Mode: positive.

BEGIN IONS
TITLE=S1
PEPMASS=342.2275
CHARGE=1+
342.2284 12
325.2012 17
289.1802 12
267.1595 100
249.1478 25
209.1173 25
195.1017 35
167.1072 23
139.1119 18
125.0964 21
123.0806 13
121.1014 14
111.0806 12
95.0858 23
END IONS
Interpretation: Peaks explained: 267.1595 C15H23O4+, 195.1017 C11H15O3+. Composition C18H32NO5+; not identified further. Confidence 0.99. tR 243 s.

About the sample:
Species: Homo sapiens
Acquired on: Q Exactive
Material: skin swab
Title: Pharm vs Control Skin study
Tags: Skin, Metabolomics, Drugs
